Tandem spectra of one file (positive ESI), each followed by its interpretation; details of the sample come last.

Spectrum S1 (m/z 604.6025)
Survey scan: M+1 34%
264.2681 | 999 (C18H34N+); 236.2368 | 262 (C16H30N+); 265.2715 | 187; 282.2786 | 142; 252.2680 | 125; 71.0862 | 59 (C5H11+); 95.0859 | 59 (C7H11+); 69.0706 | 57 (C5H9+); 57.0707 | 57 (C4H9+); 83.0860 | 56 (C6H11+); 109.1014 | 51 (C8H13+); 97.1015 | 47 (C7H13+); 237.2401 | 45; 254.2474 | 43 (C16H32NO+); 85.1017 | 43 (C6H13+); 81.0704 | 38; 253.2718 | 30; 283.2820 | 30; 123.1166 | 29; 111.1169 | 28; 224.2368 | 28; 250.2519 | 26
Result: ceramide; Cer 18:1;O2/22:0; C40H79NO3; [M+H-H2O]+. Observed at 1175 s. Collision energy 30.

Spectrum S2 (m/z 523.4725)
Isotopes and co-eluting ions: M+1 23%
57.0707 | 999 (C4H9+); 71.0862 | 832 (C5H11+); 95.0859 | 714 (C7H11+); 85.1017 | 571 (C6H13+); 81.0704 | 478 (C6H9+); 109.1013 | 448 (C8H13+); 69.0706 | 382 (C5H9+); 83.0860 | 369 (C6H11+); 97.1015 | 258 (C7H13+); 123.1169 | 247; 67.0550 | 182 (C5H7+); 111.1170 | 159 (C8H15+); 211.2051 | 108 (C14H27O+); 137.1321 | 107 (C10H17+); 55.0551 | 106 (C4H7+); 523.4704 | 98 (C33H63O4+ precursor); 121.1012 | 86 (C9H13+); 99.1171 | 73 (C7H15+); 184.0730 | 72; 264.2687 | 60; 72.0896 | 60; 96.0891 | 60
Result: C33H63O4+; most likely C33H64O5 as [M+H-H2O]+. No structure assigned. Class: Glycerolipids. (p = 0.94). Observed at 1216 s. Collision energy 30.

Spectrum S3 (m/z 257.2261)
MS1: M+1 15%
257.2259 | 999 (C19H29+ precursor); 147.1167 | 290 (C11H15+); 161.1323 | 249 (C12H17+ (loss of C7H12)); 135.1167 | 190 (C10H15+); 95.0859 | 188 (C7H11+); 175.1479 | 175 (C13H19+ (loss of C6H10)); 149.1323 | 153 (C11H17+); 109.1014 | 150 (C8H13+); 121.1012 | 109 (C9H13+); 81.0704 | 107 (C6H9+); 201.1634 | 92 (C15H21+ (loss of C4H8)); 133.1011 | 92 (C10H13+); 107.0857 | 75 (C8H11+); 123.1169 | 69; 163.1478 | 53 (C12H19+ (loss of C7H10)); 119.0855 | 43 (C9H11+); 105.0701 | 41 (C8H9+); 93.0703 | 40 (C7H9+); 255.2103 | 38; 57.0707 | 37 (C4H9+); 69.0705 | 34 (C5H9+); 162.1357 | 34
Result: The ion is C19H29+. Class: Steroids and steroid derivatives. (p = 1.00). Observed at 1244 s. Collision energy 30.
Chance of each structure: Androstane-3,17-diol, CC12CCC3C(CCC4CC(O)CCC43C)C1CCC2O as [M+H-2H2O]+: 0.17; CC12CCCC1C1CC=C3CC(O)CCC3(C)C1CC2 as [M+H-H2O]+: 0.09; CC12CCCC=C1CCC1C2CCC2(C)C(O)CCC12 as [M+H-H2O]+: 0.09; none of these: 0.65

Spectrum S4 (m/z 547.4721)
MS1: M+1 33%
95.0859 | 999 (C7H11+); 81.0704 | 896 (C6H9+); 83.0860 | 871 (C6H11+); 69.0706 | 809 (C5H9+); 109.1013 | 635 (C8H13+); 97.1015 | 626 (C7H13+); 121.1012 | 525 (C9H13+); 57.0707 | 481 (C4H9+); 71.0862 | 471 (C5H11+); 67.0549 | 460 (C5H7+); 135.1167 | 421 (C10H15+); 123.1168 | 420; 111.1170 | 347 (C8H15+); 85.1017 | 321 (C6H13+); 55.0551 | 314 (C4H7+); 137.1322 | 242 (C10H17+); 149.1323 | 211 (C11H17+); 107.0857 | 200 (C8H11+); 93.0702 | 200 (C7H9+); 237.2207 | 129; 197.0804 | 111 (C10H13O4+); 151.1478 | 108 (C11H19+)
Result: The ion is C35H63O4+. Class: Glycerolipids. (p = 0.99). Observed at 1221 s. Collision energy 30.

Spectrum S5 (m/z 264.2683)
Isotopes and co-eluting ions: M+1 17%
264.2681 | 999 (C18H34N+ precursor); 95.0859 | 48 (C7H11+); 262.2523 | 46; 82.0657 | 42 (C5H8N+); 69.0706 | 40 (C5H9+); 81.0704 | 40 (C6H9+); 83.0861 | 38 (C6H11+); 109.1014 | 35 (C8H13+); 57.0707 | 30 (C4H9+); 121.1013 | 26 (C9H13+); 135.1166 | 25 (C10H15+); 97.1016 | 24 (C7H13+); 123.1170 | 23; 247.2416 | 21 (C18H31+ (loss of NH3)); 67.0550 | 20 (C5H7+); 149.0232 | 19; 111.1170 | 16 (C8H15+); 119.0493 | 14; 55.0550 | 13 (C4H7+); 149.1323 | 13 (C11H17+); 71.0862 | 13 (C5H11+); 93.0702 | 12 (C7H9+)
Result: The ion is C18H34N+. Possibly formed in the source. (p = 0.99). Observed at 1179 s. Collision energy 30.

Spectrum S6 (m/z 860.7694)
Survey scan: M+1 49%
95.0858 | 999 (C7H11+); 81.0704 | 805 (C6H9+); 83.0860 | 618 (C6H11+); 109.1013 | 555 (C8H13+); 97.1015 | 533 (C7H13+); 69.0706 | 523 (C5H9+); 135.1167 | 482 (C10H15+); 121.1012 | 455 (C9H13+); 561.4865 | 441; 67.0549 | 380 (C5H7+); 123.1168 | 356; 575.5024 | 341 (C37H67O4+); 589.5180 | 327 (C38H69O4+); 111.1169 | 261 (C8H15+); 71.0862 | 239 (C5H11+); 149.1323 | 206 (C11H17+); 137.1323 | 187 (C10H17+); 265.2521 | 177 (C18H33O+); 562.4902 | 175; 85.1016 | 173 (C6H13+); 237.2207 | 166; 107.0857 | 165 (C8H11+)
Result: triacylglycerol; TG 51:3; C54H98O6; [M+NH4]+. Observed at 1238 s. Collision energy 30.

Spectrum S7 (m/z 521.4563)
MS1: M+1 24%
57.0707 | 999 (C4H9+); 71.0862 | 876 (C5H11+); 95.0859 | 799 (C7H11+); 85.1016 | 592 (C6H13+); 264.2679 | 546; 81.0704 | 468 (C6H9+); 109.1013 | 455 (C8H13+); 83.0860 | 345 (C6H11+); 69.0706 | 312 (C5H9+); 97.1015 | 269 (C7H13+); 123.1168 | 231; 67.0549 | 200 (C5H7+); 211.2052 | 141 (C14H27O+); 111.1169 | 130 (C8H15+); 265.2711 | 120; 137.1323 | 104 (C10H17+); 55.0551 | 87 (C4H7+); 89.0601 | 75; 239.2364 | 75; 282.2786 | 75; 99.1171 | 60 (C7H15+); 121.1011 | 59 (C9H13+)
Result: C33H61O4+; most likely C33H62O5 as [M+H-H2O]+. No structure assigned. Class: Glycerolipids. (p = 0.90). Observed at 1241 s. Collision energy 30.

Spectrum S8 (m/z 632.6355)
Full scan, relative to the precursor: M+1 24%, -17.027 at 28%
264.2681 | 999 (C18H34N+); 57.0707 | 321 (C4H9+); 71.0862 | 293 (C5H11+); 85.1017 | 228 (C6H13+); 265.2714 | 206; 83.0861 | 204 (C6H11+); 109.1014 | 203 (C8H13+); 69.0706 | 200 (C5H9+); 95.0859 | 197 (C7H11+); 97.1016 | 161 (C7H13+); 123.1169 | 144; 282.2785 | 140; 252.2681 | 120 (C17H34N+); 81.0705 | 120 (C6H9+); 111.1170 | 112 (C8H15+); 137.1323 | 71 (C10H17+); 151.1481 | 62 (C11H19+); 125.1324 | 61 (C9H17+); 135.1168 | 60 (C10H15+); 121.1012 | 56 (C9H13+); 107.0858 | 51 (C8H11+); 55.0551 | 48 (C4H7+)
Result: Lipid: Cer 18:1;O2/24:0 (C42H83NO3, [M+H-H2O]+). Double-bond positions are not determined. Observed at 1207 s. Collision energy 30.

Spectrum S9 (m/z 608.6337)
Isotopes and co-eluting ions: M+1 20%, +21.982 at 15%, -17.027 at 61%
57.0707 | 999 (C4H9+); 71.0862 | 933 (C5H11+); 268.2993 | 711; 85.1017 | 635 (C6H13+); 69.0706 | 414 (C5H9+); 95.0859 | 409 (C7H11+); 83.0860 | 400 (C6H11+); 97.1015 | 364 (C7H13+); 109.1013 | 358 (C8H13+); 123.1168 | 339; 81.0704 | 283 (C6H9+); 111.1170 | 260 (C8H15+); 355.0690 | 250; 89.0601 | 220; 340.3564 | 217; 91.0578 | 202; 239.0943 | 148; 99.1171 | 142 (C7H15+); 269.3025 | 137; 121.1011 | 133 (C9H13+); 133.0858 | 133; 137.1323 | 131 (C10H17+)
Result: The ion is C40H82NO2+. Class: Fatty Acyls. (p = 0.99). Observed at 1192 s. Collision energy 30.

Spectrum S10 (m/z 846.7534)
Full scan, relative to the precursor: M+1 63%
95.0859 | 999 (C7H11+); 81.0704 | 800 (C6H9+); 575.5024 | 700 (C37H67O4+); 109.1014 | 654 (C8H13+); 83.0860 | 650 (C6H11+); 97.1015 | 565 (C7H13+); 121.1012 | 558 (C9H13+); 135.1167 | 552 (C10H15+); 69.0706 | 520 (C5H9+); 547.4709 | 506; 67.0550 | 410 (C5H7+); 123.1169 | 373; 237.2208 | 305 (C16H29O+); 71.0862 | 281 (C5H11+); 576.5059 | 264; 111.1170 | 257 (C8H15+); 548.4748 | 231; 149.1324 | 231 (C11H17+); 137.1323 | 220 (C10H17+); 265.2521 | 207 (C18H33O+); 85.1016 | 195 (C6H13+); 93.0702 | 194 (C7H9+)
Result: Lipid: TG 50:3 (C53H96O6, [M+NH4]+). Observed at 1232 s. Collision energy 30.

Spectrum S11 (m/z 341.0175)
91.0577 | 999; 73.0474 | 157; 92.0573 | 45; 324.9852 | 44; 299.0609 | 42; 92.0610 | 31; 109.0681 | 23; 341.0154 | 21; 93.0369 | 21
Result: Unassigned. Observed at 1190 s. Collision energy 30.

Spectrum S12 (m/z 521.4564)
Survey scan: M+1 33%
57.0707 | 999 (C4H9+); 95.0859 | 930 (C7H11+); 71.0862 | 796 (C5H11+); 81.0704 | 692 (C6H9+); 83.0861 | 675 (C6H11+); 109.1014 | 640 (C8H13+); 69.0706 | 636 (C5H9+); 264.2681 | 590; 85.1017 | 554 (C6H13+); 97.1015 | 479 (C7H13+); 123.1169 | 363; 67.0550 | 359 (C5H7+); 197.0806 | 285 (C10H13O4+); 121.1012 | 279 (C9H13+); 135.1167 | 257 (C10H15+); 111.1170 | 252 (C8H15+); 55.0551 | 204 (C4H7+); 89.0602 | 173; 137.1323 | 149 (C10H17+); 107.0857 | 140 (C8H11+); 265.2714 | 139; 149.1323 | 127 (C11H17+)
Result: C33H61O4+; most likely C33H62O5 as [M+H-H2O]+. No structure assigned. Class: Glycerolipids. (p = 0.91). Observed at 1218 s. Collision energy 30.

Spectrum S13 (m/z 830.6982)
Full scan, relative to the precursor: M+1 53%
184.0731 | 999 (C5H15NO4P+); 185.0764 | 52; 86.0969 | 38
Result: [M+H]+ of PC O-40:1, C48H96NO7P (rule-based lipid annotation). Observed at 1185 s. Collision energy 30.

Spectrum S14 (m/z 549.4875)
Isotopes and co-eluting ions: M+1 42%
95.0859 | 999 (C7H11+); 57.0707 | 859 (C4H9+); 81.0704 | 739 (C6H9+); 71.0862 | 717 (C5H11+); 69.0706 | 639 (C5H9+); 83.0860 | 604 (C6H11+); 109.1013 | 513 (C8H13+); 85.1017 | 480 (C6H13+); 97.1015 | 449 (C7H13+); 67.0550 | 379 (C5H7+); 121.1012 | 334 (C9H13+); 123.1168 | 291; 135.1167 | 239 (C10H15+); 55.0551 | 215 (C4H7+); 111.1170 | 187 (C8H15+); 549.4863 | 147 (C35H65O4+ precursor); 137.1322 | 139 (C10H17+); 93.0703 | 126 (C7H9+); 107.0857 | 121 (C8H11+); 149.1323 | 119 (C11H17+); 96.0892 | 111; 79.0547 | 73 (C6H7+)
Result: C35H65O4+; most likely C35H66O5 as [M+H-H2O]+. No structure assigned. Class: Glycerolipids. (p = 0.97). Observed at 1232 s. Collision energy 30.

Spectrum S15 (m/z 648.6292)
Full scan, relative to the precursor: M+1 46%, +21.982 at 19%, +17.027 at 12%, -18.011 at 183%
264.2680 | 999; 282.2785 | 159; 265.2715 | 137; 262.2523 | 125; 252.2681 | 113 (C17H34N+); 57.0707 | 88 (C4H9+); 69.0706 | 85 (C5H9+); 83.0860 | 84 (C6H11+); 97.1015 | 82 (C7H13+); 71.0862 | 79 (C5H11+); 95.0859 | 73 (C7H11+); 109.1014 | 65 (C8H13+); 85.1017 | 58 (C6H13+); 81.0704 | 56 (C6H9+); 111.1170 | 54 (C8H15+); 123.1169 | 48; 121.1012 | 27; 135.1167 | 27; 280.2630 | 26; 263.2560 | 25; 253.2714 | 24; 60.0452 | 23
Result: Head-group and chain ions give ceramide: Cer 18:1;O2/24:1, C42H81NO3, [M+H]+. Observed at 1184 s. Collision energy 30.

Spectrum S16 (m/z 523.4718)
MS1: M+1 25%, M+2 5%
57.0707 | 999 (C4H9+); 71.0862 | 937 (C5H11+); 95.0859 | 720 (C7H11+); 85.1016 | 615 (C6H13+); 81.0704 | 450 (C6H9+); 109.1013 | 435 (C8H13+); 83.0860 | 333 (C6H11+); 69.0706 | 315 (C5H9+); 97.1015 | 259 (C7H13+); 123.1168 | 213; 67.0549 | 209 (C5H7+); 111.1169 | 141 (C8H15+); 265.2715 | 123; 211.2052 | 118 (C14H27O+); 523.4708 | 117 (C33H63O4+ precursor); 137.1323 | 94 (C10H17+); 264.2679 | 88; 55.0550 | 85 (C4H7+); 96.0891 | 59; 86.1050 | 54; 99.1171 | 54 (C7H15+); 58.0741 | 51
Result: C33H63O4+; most likely C33H64O5 as [M+H-H2O]+. No structure assigned. (p = 0.94). Observed at 1227 s. Collision energy 30.

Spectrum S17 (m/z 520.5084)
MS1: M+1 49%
95.0859 | 999 (C7H11+); 57.0707 | 824 (C4H9+); 71.0862 | 681 (C5H11+); 81.0704 | 657 (C6H9+); 109.1013 | 635 (C8H13+); 69.0706 | 568 (C5H9+); 83.0860 | 555 (C6H11+); 97.1015 | 462 (C7H13+); 85.1017 | 432 (C6H13+); 67.0549 | 383 (C5H7+); 121.1012 | 330 (C9H13+); 264.2680 | 306; 123.1168 | 248; 135.1167 | 245 (C10H15+); 55.0551 | 208 (C4H7+); 111.1170 | 208 (C8H15+); 137.1324 | 142 (C10H17+); 93.0702 | 137 (C7H9+); 149.1323 | 108 (C11H17+); 183.1741 | 90 (C12H23O+); 107.0857 | 89 (C8H11+); 211.2052 | 88 (C14H27O+)
Result: Head-group and chain ions give ceramide: Cer 18:1;O2/16:0, C34H67NO3, [M+H-H2O]+. Observed at 1231 s. Collision energy 30.

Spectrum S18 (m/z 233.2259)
233.2260 | 999 (C17H29+ precursor); 95.0859 | 535 (C7H11+); 149.1324 | 530 (C11H17+ (loss of C6H12)); 121.1012 | 437 (C9H13+); 107.0858 | 398 (C8H11+); 81.0705 | 366 (C6H9+); 135.1167 | 329 (C10H15+ (loss of C7H14)); 109.1014 | 298 (C8H13+); 177.1636 | 262 (C13H21+ (loss of C4H8)); 93.0703 | 203 (C7H9+); 163.1479 | 196 (C12H19+ (loss of C5H10)); 69.0706 | 196 (C5H9+); 123.1169 | 180; 83.0861 | 175 (C6H11+); 137.1323 | 120 (C10H17+ (loss of C7H12)); 57.0707 | 118 (C4H9+); 150.1355 | 80; 97.1014 | 71 (C7H13+); 67.0549 | 71 (C5H7+); 108.0891 | 67; 231.2106 | 66; 193.0201 | 55
Result: The ion is C17H29+. (p = 1.00). Observed at 1245 s. Collision energy 30.
Chance of each structure for C17H30O [M+H-H2O]+: heptadeca-7,9,12-trien-6-ol, CCCCC=CCC=CC=CC(O)CCCCC: 0.11; C=CCCCCCC(O)C=CC=CCCCCC (in silico): 0.04; none of these: 0.85

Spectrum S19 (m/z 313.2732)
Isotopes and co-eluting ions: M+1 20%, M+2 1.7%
57.0707 | 999 (C4H9+); 71.0862 | 795 (C5H11+); 313.2729 | 743 (C19H37O3+ precursor); 85.1016 | 580 (C6H13+); 95.0859 | 430 (C7H11+); 57.0343 | 316 (C3H5O+); 83.0860 | 277 (C6H11+); 81.0704 | 255 (C6H9+); 109.1013 | 245 (C8H13+); 97.1015 | 179 (C7H13+); 69.0706 | 169 (C5H9+); 123.1168 | 129; 67.0549 | 122 (C5H7+); 257.2469 | 109; 89.0601 | 85; 139.1113 | 67 (C9H15O+); 103.0756 | 66 (C5H11O2+); 203.1274 | 60; 239.2367 | 51 (C16H31O+ (loss of C3H6O2)); 91.0546 | 50 (C7H7+); 55.0551 | 50 (C4H7+); 72.0895 | 48
Result: The ion is C19H37O3+. Class: Glycerolipids. Possibly formed in the source. (p = 1.00). Observed at 1174 s. Collision energy 30.

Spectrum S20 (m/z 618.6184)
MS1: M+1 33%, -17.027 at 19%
264.2680 | 999; 250.2524 | 702; 57.0707 | 273 (C4H9+); 71.0862 | 232 (C5H11+); 265.2715 | 218; 85.1016 | 179 (C6H13+); 83.0860 | 160 (C6H11+); 69.0706 | 156 (C5H9+); 95.0859 | 134 (C7H11+); 109.1014 | 133 (C8H13+); 282.2784 | 131; 252.2682 | 125 (C17H34N+); 97.1015 | 119 (C7H13+); 123.1169 | 115; 251.2558 | 113; 268.2630 | 110 (C17H34NO+); 111.1170 | 86 (C8H15+); 81.0704 | 76 (C6H9+); 121.1012 | 62 (C9H13+); 238.2521 | 60; 137.1322 | 48 (C10H17+); 55.0551 | 44 (C4H7+)
Result: ceramide; Cer 41:1;O2; C41H81NO3; [M+H-H2O]+. Observed at 1186 s. Collision energy 30.

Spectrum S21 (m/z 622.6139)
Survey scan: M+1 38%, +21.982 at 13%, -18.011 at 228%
264.2680 | 999; 265.2715 | 395; 239.0945 | 342; 236.2368 | 244 (C16H30N+); 225.0425 | 232; 606.6171 | 230; 284.2945 | 183 (C18H38NO+); 266.2857 | 173 (C18H36N+); 167.0552 | 159; 340.3204 | 158 (C21H42NO2+); 282.2785 | 149; 299.0612 | 141; 123.1168 | 119; 57.0707 | 118 (C4H9+); 81.0704 | 118 (C6H9+); 95.0859 | 117 (C7H11+); 340.3563 | 114; 83.0860 | 112 (C6H11+); 71.0862 | 101 (C5H11+); 252.2682 | 101 (C17H34N+); 97.1015 | 97 (C7H13+); 69.0706 | 94 (C5H9+)
Result: [M+H]+ of Cer 18:1;O2/22:0, C40H79NO3 (rule-based lipid annotation). Observed at 1177 s. Collision energy 30.

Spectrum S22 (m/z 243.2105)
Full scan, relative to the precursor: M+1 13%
243.2103 | 999 (C18H27+ precursor); 147.1167 | 223 (C11H15+ (loss of C7H12)); 161.1323 | 207 (C12H17+ (loss of C6H10)); 135.1168 | 182 (C10H15+); 95.0859 | 134 (C7H11+); 133.1011 | 112 (C10H13+); 109.1014 | 103 (C8H13+); 121.1013 | 84 (C9H13+); 187.1479 | 82 (C14H19+ (loss of C4H8)); 149.1324 | 77 (C11H17+ (loss of C7H10)); 107.0858 | 72 (C8H11+); 81.0704 | 70 (C6H9+); 173.1323 | 46 (C13H17+ (loss of C5H10)); 105.0701 | 45 (C8H9+); 159.1167 | 42 (C12H15+ (loss of C6H12)); 119.0856 | 37 (C9H11+); 93.0703 | 32 (C7H9+); 241.1942 | 32; 162.1357 | 29; 148.1200 | 28; 201.1634 | 26 (C15H21+ (loss of C3H6)); 215.1793 | 23 (C16H23+ (loss of C2H4))
Result: The ion is C18H27+. (p = 1.00). Observed at 1244 s. Collision energy 30.

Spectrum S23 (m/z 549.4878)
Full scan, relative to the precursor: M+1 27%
95.0859 | 999 (C7H11+); 57.0707 | 974 (C4H9+); 71.0862 | 833 (C5H11+); 83.0860 | 783 (C6H11+); 69.0706 | 778 (C5H9+); 81.0704 | 768 (C6H9+); 109.1013 | 680 (C8H13+); 97.1015 | 569 (C7H13+); 85.1017 | 565 (C6H13+); 67.0550 | 400 (C5H7+); 123.1168 | 378; 197.0805 | 332 (C10H13O4+); 121.1012 | 330 (C9H13+); 111.1170 | 300 (C8H15+); 135.1167 | 264 (C10H15+); 55.0551 | 219 (C4H7+); 137.1324 | 185 (C10H17+); 107.0857 | 144 (C8H11+); 93.0703 | 141 (C7H9+); 149.1322 | 120 (C11H17+); 549.4884 | 100 (C35H65O4+ precursor); 151.1478 | 86 (C11H19+)
Result: C35H65O4+; most likely C35H66O5 as [M+H-H2O]+. No structure assigned. Class: Glycerolipids. (p = 0.96). Observed at 1218 s. Collision energy 30.

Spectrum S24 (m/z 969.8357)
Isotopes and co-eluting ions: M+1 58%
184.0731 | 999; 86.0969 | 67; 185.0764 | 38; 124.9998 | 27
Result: Unassigned. Observed at 1220 s. Collision energy 30.

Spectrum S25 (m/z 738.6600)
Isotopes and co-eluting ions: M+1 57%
57.0707 | 999 (C4H9+); 95.0859 | 955 (C7H11+); 71.0862 | 862 (C5H11+); 85.1017 | 657 (C6H13+); 109.1013 | 615 (C8H13+); 83.0860 | 533 (C6H11+); 81.0704 | 527 (C6H9+); 97.1015 | 472 (C7H13+); 123.1168 | 433; 495.4399 | 411 (C31H59O4+); 69.0706 | 368 (C5H9+); 523.4708 | 327; 467.4086 | 282; 211.2053 | 267 (C14H27O+); 111.1170 | 250 (C8H15+); 121.1012 | 241 (C9H13+); 465.3929 | 224; 67.0549 | 189 (C5H7+); 163.1478 | 185 (C12H19+); 493.4244 | 183 (C31H57O4+); 137.1322 | 177 (C10H17+); 183.1741 | 159 (C12H23O+)
Result: Lipid: TG 42:1 (C45H84O6, [M+NH4]+). Observed at 1212 s. Collision energy 30.

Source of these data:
Species: Cricetulus griseus
Acquired on: Thermo Q Exactive Orbitrap
Run details: extract: acidified chloroform/methanol (1:2); material: Golgi membrane from CHO cells; chromatography: Reversed phase; ACQUITY BEH C8 column (2.1 × 100 mm, 1.7 µm); Golgi membrane sample
Dataset: Analysis of short chain phosphatidylcholine (PC) on the Golgi membrane
Accession: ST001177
